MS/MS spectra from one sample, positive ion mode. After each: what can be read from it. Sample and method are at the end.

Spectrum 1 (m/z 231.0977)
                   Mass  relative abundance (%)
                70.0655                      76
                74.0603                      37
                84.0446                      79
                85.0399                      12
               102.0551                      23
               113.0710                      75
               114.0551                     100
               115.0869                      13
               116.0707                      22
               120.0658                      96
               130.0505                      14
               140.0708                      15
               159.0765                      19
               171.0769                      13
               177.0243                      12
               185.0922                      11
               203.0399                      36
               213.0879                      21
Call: The ion is C9H15N2O5+. Likely class: Carboxylic acids and derivatives. Observed at 21 s.
Assigned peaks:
- 213.0879: C9H13N2O4+ loss of H2O
- 185.0922: C8H13N2O3+ loss of CH2O2
- 171.0769: C7H11N2O3+ loss of C2H4O2
- 159.0765: C6H11N2O3+ loss of C3H4O2
- 140.0708: C7H10NO2+ loss of C2H5NO3
- 130.0505: C5H8NO3+
- 120.0658: C4H10NO3+
- 116.0707: C5H10NO2+
- 115.0869: C5H11N2O+
- 114.0551: C5H8NO2+
- 113.0710: C5H9N2O+
- 102.0551: C4H8NO2+
- 85.0399: C3H5N2O+
- 84.0446: C4H6NO+
- 74.0603: C3H8NO+
- 70.0655: C4H8N+

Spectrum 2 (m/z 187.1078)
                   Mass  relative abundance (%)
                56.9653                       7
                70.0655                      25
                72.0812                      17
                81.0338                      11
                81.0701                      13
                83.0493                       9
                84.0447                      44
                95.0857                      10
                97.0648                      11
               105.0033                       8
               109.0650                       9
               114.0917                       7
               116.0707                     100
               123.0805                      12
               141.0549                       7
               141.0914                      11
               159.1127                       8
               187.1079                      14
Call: Ion C8H15N2O3+, likely [M+H]+ of C8H14N2O3; structure open. Observed at 21 s.
Assigned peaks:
- 187.1079: precursor
- 159.1127: C7H15N2O2+ loss of CO
- 141.0549: C7H9O3+ loss of CH6N2
- 116.0707: C5H10NO2+ loss of C3H5NO
- 114.0917: C6H12NO+ loss of C2H3NO2
- 109.0650: C7H9O+ loss of CH6N2O2
- 97.0648: C6H9O+ loss of C2H6N2O2
- 95.0857: C7H11+ loss of CH4N2O3
- 84.0447: C4H6NO+
- 83.0493: C5H7O+
- 81.0701: C6H9+
- 81.0338: C5H5O+
- 72.0812: C4H10N+
- 70.0655: C4H8N+
Ranked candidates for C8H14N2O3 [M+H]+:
- Alanyl-proline, CC(N)C(=O)N1CCCC1C(=O)O 0.44
- none of these 0.56

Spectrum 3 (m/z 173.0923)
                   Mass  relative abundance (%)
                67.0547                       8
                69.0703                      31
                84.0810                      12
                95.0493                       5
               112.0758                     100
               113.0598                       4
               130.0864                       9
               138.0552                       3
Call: Ion C7H13N2O3+, likely [M+H]+ of C7H12N2O3; structure open. Observed at 26 s.
Assigned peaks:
- 130.0864: C6H12NO2+ loss of HNCO
- 112.0758: C6H10NO+ loss of CH3NO2
- 95.0493: C6H7O+ loss of CH6N2O2
- 84.0810: C5H10N+ loss of C2H3NO3
- 69.0703: C5H9+
- 67.0547: C5H7+

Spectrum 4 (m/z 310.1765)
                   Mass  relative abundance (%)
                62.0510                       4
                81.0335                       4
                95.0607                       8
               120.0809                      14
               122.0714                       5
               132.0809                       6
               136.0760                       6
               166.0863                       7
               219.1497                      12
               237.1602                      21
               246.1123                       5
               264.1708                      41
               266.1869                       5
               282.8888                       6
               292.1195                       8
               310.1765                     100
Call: Ion C15H24N3O4+, likely [M+H]+ of C15H23N3O4; structure open. Likely class: Carboxylic acids and derivatives. Observed at 28 s.
Assigned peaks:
- 310.1765: precursor
- 266.1869: C14H24N3O2+ loss of CO2
- 264.1708: C14H22N3O2+ loss of CH2O2
- 246.1123: C14H16NO3+ loss of CH8N2O
- 237.1602: C13H21N2O2+ loss of C2H3NO2
- 219.1497: C13H19N2O+ loss of C2H5NO3
- 166.0863: C9H12NO2+
- 136.0760: C8H10NO+
- 132.0809: C9H10N+
- 122.0714: C6H8N3+
- 120.0809: C8H10N+
- 95.0607: C5H7N2+
- 81.0335: C5H5O+

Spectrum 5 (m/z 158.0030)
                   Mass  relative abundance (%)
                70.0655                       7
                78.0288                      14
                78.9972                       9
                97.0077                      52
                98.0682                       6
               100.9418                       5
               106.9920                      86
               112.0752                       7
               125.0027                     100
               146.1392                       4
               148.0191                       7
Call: No annotation. Observed at 83 s.

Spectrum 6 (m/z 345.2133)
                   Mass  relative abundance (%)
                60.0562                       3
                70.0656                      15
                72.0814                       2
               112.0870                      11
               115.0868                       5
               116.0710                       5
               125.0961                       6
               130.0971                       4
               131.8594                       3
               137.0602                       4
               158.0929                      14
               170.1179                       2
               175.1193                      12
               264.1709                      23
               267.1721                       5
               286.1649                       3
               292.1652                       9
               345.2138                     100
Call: Ion C15H29N4O5+, likely [M+H]+ of C15H28N4O5; structure open. Likely class: Carboxylic acids and derivatives. Observed at 137 s.
Assigned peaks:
- 345.2138: precursor
- 292.1652: C15H22N3O3+ loss of 2 H2O + NH3
- 286.1649: C14H24NO5+ loss of CH5N3
- 264.1709: C14H22N3O2+ loss of CH7NO3
- 175.1193: C6H15N4O2+
- 170.1179: C9H16NO2+
- 158.0929: C6H12N3O2+
- 137.0602: C8H9O2+
- 130.0971: C5H12N3O+
- 125.0961: C8H13O+
- 116.0710: C5H10NO2+
- 115.0868: C5H11N2O+
- 112.0870: C5H10N3+
- 72.0814: C4H10N+
- 70.0656: C4H8N+
Ranked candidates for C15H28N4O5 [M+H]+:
- N=C(N)NCCCC(NC(=O)CCCCCCCC(=O)O)C(=O)O (in silico) 0.18
- none of these 0.82

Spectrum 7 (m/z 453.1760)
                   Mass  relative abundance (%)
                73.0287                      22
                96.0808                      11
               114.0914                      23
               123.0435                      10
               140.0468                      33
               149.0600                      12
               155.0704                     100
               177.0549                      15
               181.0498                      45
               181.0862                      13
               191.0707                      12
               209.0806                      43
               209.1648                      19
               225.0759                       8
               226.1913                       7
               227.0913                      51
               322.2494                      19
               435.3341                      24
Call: The ion is C22H29O10+. Likely class: Organooxygen compounds. Observed at 161 s.
Assigned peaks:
- 227.0913: C11H15O5+
- 225.0759: C11H13O5+
- 209.0806: C11H13O4+
- 191.0707: C11H11O3+
- 181.0862: C10H13O3+
- 181.0498: C9H9O4+
- 177.0549: C10H9O3+
- 155.0704: C8H11O3+
- 149.0600: C9H9O2+
- 140.0468: C7H8O3+•
- 123.0435: C7H7O2+
- 73.0287: C3H5O2+

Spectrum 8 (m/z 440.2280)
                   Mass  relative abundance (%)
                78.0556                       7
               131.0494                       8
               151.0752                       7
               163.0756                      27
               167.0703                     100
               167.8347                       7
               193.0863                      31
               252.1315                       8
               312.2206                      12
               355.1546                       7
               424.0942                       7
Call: Ion C22H34NO8+, likely [M+NH4]+ of C22H30O8; structure open. Observed at 179 s.
Assigned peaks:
- 355.1546: C21H23O5+ loss of CH11NO3
- 193.0863: C11H13O3+
- 167.0703: C9H11O3+
- 163.0756: C10H11O2+
- 151.0752: C9H11O2+
- 131.0494: C9H7O+
Ranked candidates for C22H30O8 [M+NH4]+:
- 5,5'-Dimethoxysecoisolariciresinol, COc1cc(CC(CO)C(CO)Cc2cc(OC)c(O)c(OC)c2)cc(OC)c1O 0.34
- COc1cc(CC(O)C(O)CC(O)CCc2cc(OC)c(O)c(OC)c2)ccc1O 0.05
- none of these 0.61

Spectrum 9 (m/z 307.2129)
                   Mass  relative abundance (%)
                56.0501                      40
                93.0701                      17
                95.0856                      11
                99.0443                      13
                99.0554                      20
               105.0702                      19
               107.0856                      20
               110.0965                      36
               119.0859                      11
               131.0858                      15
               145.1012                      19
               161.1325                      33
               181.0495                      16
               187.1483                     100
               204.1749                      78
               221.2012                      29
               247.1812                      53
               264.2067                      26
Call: Formula only (level 4): ion C16H27N4O2+; adduct uncertain. Observed at 187 s.
Assigned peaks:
- 264.2067: C15H26N3O+ loss of HNCO
- 247.1812: C15H23N2O+ loss of CH4N2O
- 221.2012: C14H25N2+ loss of C2H2N2O2
- 204.1749: C14H22N+
- 187.1483: C14H19+
- 161.1325: C12H17+
- 145.1012: C11H13+
- 131.0858: C10H11+
- 119.0859: C9H11+
- 110.0965: C7H12N+
- 107.0856: C8H11+
- 105.0702: C8H9+
- 99.0554: C4H7N2O+
- 99.0443: C5H7O2+
- 95.0856: C7H11+
- 93.0701: C7H9+
- 56.0501: C3H6N+

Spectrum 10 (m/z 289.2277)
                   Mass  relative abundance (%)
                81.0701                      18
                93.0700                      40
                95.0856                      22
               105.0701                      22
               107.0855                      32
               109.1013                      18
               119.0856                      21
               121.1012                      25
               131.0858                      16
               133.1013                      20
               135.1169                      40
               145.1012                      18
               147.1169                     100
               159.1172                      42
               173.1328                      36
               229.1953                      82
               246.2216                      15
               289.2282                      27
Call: The ion is C18H29N2O+. Observed at 239 s.
Assigned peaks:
- 289.2282: precursor
- 246.2216: C17H28N+ loss of HNCO
- 229.1953: C17H25+ loss of CH4N2O
- 173.1328: C13H17+
- 159.1172: C12H15+
- 147.1169: C11H15+
- 145.1012: C11H13+
- 135.1169: C10H15+
- 133.1013: C10H13+
- 131.0858: C10H11+
- 121.1012: C9H13+
- 119.0856: C9H11+
- 109.1013: C8H13+
- 107.0855: C8H11+
- 105.0701: C8H9+
- 95.0856: C7H11+
- 93.0700: C7H9+
- 81.0701: C6H9+

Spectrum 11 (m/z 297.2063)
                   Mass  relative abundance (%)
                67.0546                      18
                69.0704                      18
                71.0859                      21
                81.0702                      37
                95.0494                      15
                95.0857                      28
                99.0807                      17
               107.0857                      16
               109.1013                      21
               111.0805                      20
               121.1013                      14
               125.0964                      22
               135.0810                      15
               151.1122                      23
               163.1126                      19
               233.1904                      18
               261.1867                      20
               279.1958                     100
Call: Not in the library, but it fragments like FA 18:3;O offset by +1.9793 = +O -CH2. That gives C17H28O4 ([M+H]+). The scaffold is a hypothesis. Observed at 261 s.
Assigned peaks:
- 279.1958: C17H27O3+ loss of H2O
- 163.1126: C11H15O+
- 151.1122: C10H15O+
- 135.0810: C9H11O+
- 125.0964: C8H13O+
- 121.1013: C9H13+
- 111.0805: C7H11O+
- 109.1013: C8H13+
- 107.0857: C8H11+
- 99.0807: C6H11O+
- 95.0857: C7H11+
- 95.0494: C6H7O+
- 81.0702: C6H9+
- 71.0859: C5H11+
- 69.0704: C5H9+
- 67.0546: C5H7+

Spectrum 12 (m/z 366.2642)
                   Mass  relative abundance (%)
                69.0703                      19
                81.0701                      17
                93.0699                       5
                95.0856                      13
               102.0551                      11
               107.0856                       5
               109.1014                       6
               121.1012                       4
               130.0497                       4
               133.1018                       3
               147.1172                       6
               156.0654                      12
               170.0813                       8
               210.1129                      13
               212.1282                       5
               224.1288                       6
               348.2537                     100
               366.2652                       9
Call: Ion C21H36NO4+, likely [M+H]+ of C21H35NO4; structure open. Observed at 270 s.
Assigned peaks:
- 366.2652: precursor
- 348.2537: C21H34NO3+ loss of H2O
- 224.1288: C12H18NO3+
- 212.1282: C11H18NO3+
- 210.1129: C11H16NO3+
- 170.0813: C8H12NO3+
- 156.0654: C7H10NO3+
- 147.1172: C11H15+
- 130.0497: C5H8NO3+
- 121.1012: C9H13+
- 109.1014: C8H13+
- 107.0856: C8H11+
- 102.0551: C4H8NO2+
- 95.0856: C7H11+
- 93.0699: C7H9+
- 81.0701: C6H9+
- 69.0703: C5H9+

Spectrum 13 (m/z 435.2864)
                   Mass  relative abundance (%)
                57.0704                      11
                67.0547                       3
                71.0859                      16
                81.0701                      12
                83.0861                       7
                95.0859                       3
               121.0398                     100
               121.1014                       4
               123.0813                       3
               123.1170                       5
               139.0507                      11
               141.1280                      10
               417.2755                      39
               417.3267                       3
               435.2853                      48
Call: Level 4: C24H39N2O5+. Observed at 286 s.
Assigned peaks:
- 435.2853: precursor
- 417.2755: C24H37N2O4+ loss of H2O
- 141.1280: C9H17O+
- 139.0507: C6H7N2O2+
- 123.1170: C9H15+
- 121.0398: C6H5N2O+
- 83.0861: C6H11+
- 81.0701: C6H9+
- 71.0859: C5H11+
- 57.0704: C4H9+

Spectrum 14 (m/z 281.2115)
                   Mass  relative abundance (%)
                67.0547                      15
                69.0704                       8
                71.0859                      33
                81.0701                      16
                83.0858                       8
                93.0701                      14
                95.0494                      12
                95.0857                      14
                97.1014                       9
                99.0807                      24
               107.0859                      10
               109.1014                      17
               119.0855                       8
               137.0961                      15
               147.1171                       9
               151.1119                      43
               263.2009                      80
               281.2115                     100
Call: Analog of FA 18:3;O; mass difference -14.0157, -CH2. Likely C17H28O3, observed as [M+H]+. Reads as one CH2 fewer (demethylated form or lower homolog). The link is tentative. Observed at 288 s.
Assigned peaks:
- 281.2115: precursor
- 263.2009: C17H27O2+ loss of H2O
- 151.1119: C10H15O+
- 147.1171: C11H15+
- 137.0961: C9H13O+
- 119.0855: C9H11+
- 109.1014: C8H13+
- 107.0859: C8H11+
- 99.0807: C6H11O+
- 97.1014: C7H13+
- 95.0857: C7H11+
- 95.0494: C6H7O+
- 93.0701: C7H9+
- 83.0858: C6H11+
- 81.0701: C6H9+
- 71.0859: C5H11+
- 69.0704: C5H9+
- 67.0547: C5H7+

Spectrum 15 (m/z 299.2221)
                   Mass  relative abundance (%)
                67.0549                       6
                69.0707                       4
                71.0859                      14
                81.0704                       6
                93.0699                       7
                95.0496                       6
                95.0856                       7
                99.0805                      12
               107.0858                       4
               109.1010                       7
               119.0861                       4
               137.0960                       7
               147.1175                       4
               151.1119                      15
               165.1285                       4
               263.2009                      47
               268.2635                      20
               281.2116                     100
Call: Ion C17H31O4+, likely [M+H]+ of C17H30O4; structure open. Observed at 289 s.
Assigned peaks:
- 281.2116: C17H29O3+ loss of H2O
- 263.2009: C17H27O2+ loss of 2 H2O
- 151.1119: C10H15O+
- 137.0960: C9H13O+
- 109.1010: C8H13+
- 99.0805: C6H11O+
- 95.0856: C7H11+
- 95.0496: C6H7O+
- 93.0699: C7H9+
- 81.0704: C6H9+
- 71.0859: C5H11+
- 69.0707: C5H9+
- 67.0549: C5H7+

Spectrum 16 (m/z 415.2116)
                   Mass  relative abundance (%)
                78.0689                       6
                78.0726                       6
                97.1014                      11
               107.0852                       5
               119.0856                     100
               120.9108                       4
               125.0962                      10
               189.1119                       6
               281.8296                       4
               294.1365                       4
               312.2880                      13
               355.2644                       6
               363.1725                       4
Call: The ion is C24H31O6+. Observed at 302 s.
Assigned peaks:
- 189.1119: C9H17O4+
- 125.0962: C8H13O+
- 119.0856: C9H11+
- 107.0852: C8H11+
- 97.1014: C7H13+
Ranked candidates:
- Schizandrin, COc1cc2c(c(OC)c1OC)-c1c(cc(OC)c(OC)c1OC)CC(C)(O)C(C)C2 as [M+H-H2O]+ 0.13
- Dimethyldibenzylidene sorbitol, Cc1ccc(C2OC3COC(c4ccc(C)c(C)c4)OC3C(C(O)CO)O2)cc1C as [M+H]+ 0.04
- none of these 0.83

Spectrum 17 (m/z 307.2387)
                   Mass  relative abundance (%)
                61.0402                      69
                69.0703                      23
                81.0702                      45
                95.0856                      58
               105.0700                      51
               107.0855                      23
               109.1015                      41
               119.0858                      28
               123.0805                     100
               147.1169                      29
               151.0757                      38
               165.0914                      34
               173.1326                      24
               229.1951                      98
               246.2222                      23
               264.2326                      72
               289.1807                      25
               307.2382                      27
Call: Level 4: C18H30N2O2 | [M+H]+. Observed at 306 s.
Assigned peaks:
- 307.2382: precursor
- 264.2326: C17H30NO+ loss of HNCO
- 246.2222: C17H28N+ loss of CH3NO2
- 229.1951: C17H25+ loss of CH6N2O2
- 173.1326: C13H17+
- 165.0914: C10H13O2+
- 151.0757: C9H11O2+
- 147.1169: C11H15+
- 123.0805: C8H11O+
- 119.0858: C9H11+
- 109.1015: C8H13+
- 107.0855: C8H11+
- 105.0700: C8H9+
- 95.0856: C7H11+
- 81.0702: C6H9+
- 69.0703: C5H9+

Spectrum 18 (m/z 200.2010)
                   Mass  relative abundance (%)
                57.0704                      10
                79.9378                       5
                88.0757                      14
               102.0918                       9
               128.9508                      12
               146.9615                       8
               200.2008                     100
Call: Ion C12H26NO+, likely [M+H]+ of C12H25NO; structure open. Observed at 307 s.
Assigned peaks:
- 200.2008: precursor
- 102.0918: C5H12NO+ loss of C7H14
- 88.0757: C4H10NO+
- 57.0704: C4H9+
Ranked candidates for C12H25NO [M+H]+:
- Dodecanamide, CCCCCCCCCCCC(N)=O 0.50
- N-octylbutanamide, CCCCCCCCNC(=O)CCC 0.03
- none of these 0.47

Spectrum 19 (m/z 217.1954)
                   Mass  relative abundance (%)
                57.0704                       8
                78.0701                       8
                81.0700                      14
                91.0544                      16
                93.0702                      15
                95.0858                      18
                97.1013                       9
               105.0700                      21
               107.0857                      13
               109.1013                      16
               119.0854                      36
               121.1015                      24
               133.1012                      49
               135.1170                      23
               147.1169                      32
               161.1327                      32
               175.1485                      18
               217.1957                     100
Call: The ion is C16H25+. Observed at 313 s.
Assigned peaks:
- 217.1957: precursor
- 175.1485: C13H19+ loss of C3H6
- 161.1327: C12H17+ loss of C4H8
- 147.1169: C11H15+ loss of C5H10
- 135.1170: C10H15+ loss of C6H10
- 133.1012: C10H13+ loss of C6H12
- 121.1015: C9H13+ loss of C7H12
- 119.0854: C9H11+ loss of C7H14
- 109.1013: C8H13+
- 107.0857: C8H11+
- 105.0700: C8H9+
- 97.1013: C7H13+
- 95.0858: C7H11+
- 93.0702: C7H9+
- 91.0544: C7H7+
- 81.0700: C6H9+
- 57.0704: C4H9+

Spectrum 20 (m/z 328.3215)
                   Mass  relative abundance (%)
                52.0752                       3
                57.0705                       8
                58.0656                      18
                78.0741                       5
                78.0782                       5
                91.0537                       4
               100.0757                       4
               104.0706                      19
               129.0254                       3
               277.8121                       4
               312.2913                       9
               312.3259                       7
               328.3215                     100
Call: The ion is C20H42NO2+. Observed at 339 s.
Assigned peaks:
- 328.3215: precursor
- 104.0706: C4H10NO2+
- 100.0757: C5H10NO+
- 91.0537: C7H7+
- 58.0656: C3H8N+
- 57.0705: C4H9+

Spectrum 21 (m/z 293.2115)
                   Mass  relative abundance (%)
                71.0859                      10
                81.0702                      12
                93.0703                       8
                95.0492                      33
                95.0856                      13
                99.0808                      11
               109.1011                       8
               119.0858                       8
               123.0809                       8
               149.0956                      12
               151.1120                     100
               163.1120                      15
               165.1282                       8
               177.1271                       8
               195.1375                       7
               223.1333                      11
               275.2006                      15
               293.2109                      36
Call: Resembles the [M+H-H2O]+ spectrum of FA 18:3;O (m/z 277.2162); the precursor differs by +O. That gives C18H29O3+. The scaffold is a hypothesis. Observed at 347 s.
Assigned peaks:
- 293.2109: precursor
- 275.2006: C18H27O2+ loss of H2O
- 223.1333: C13H19O3+ loss of C5H10
- 195.1375: C12H19O2+ loss of C6H10O
- 177.1271: C12H17O+
- 165.1282: C11H17O+
- 163.1120: C11H15O+
- 151.1120: C10H15O+
- 149.0956: C10H13O+
- 123.0809: C8H11O+
- 119.0858: C9H11+
- 109.1011: C8H13+
- 99.0808: C6H11O+
- 95.0856: C7H11+
- 95.0492: C6H7O+
- 93.0703: C7H9+
- 81.0702: C6H9+

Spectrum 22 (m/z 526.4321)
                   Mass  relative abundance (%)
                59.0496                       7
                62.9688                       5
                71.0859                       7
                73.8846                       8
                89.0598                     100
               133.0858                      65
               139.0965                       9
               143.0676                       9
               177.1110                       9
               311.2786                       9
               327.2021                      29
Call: Ion C27H60NO8+, likely [M+NH4]+ of C27H56O8; structure open. Likely class: Organooxygen compounds. Observed at 365 s.
Assigned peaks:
- 327.2021: C14H31O8+
- 71.0859: C5H11+
- 59.0496: C3H7O+
Ranked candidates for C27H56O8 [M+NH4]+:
- CCCCCCCCCCCCCOCCOCCOCCOCCOCCOCCOCCO 0.19
- CCCCCCCCCCCC(C)OCCOCCOCCOCCOCCOCCOCCO (in silico) 0.10
- none of these 0.71

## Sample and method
Organism or sample type: Homo sapiens
Acquired on: Q Exactive
Material: skin swab
Data set: Pharm vs Control Skin study
Repository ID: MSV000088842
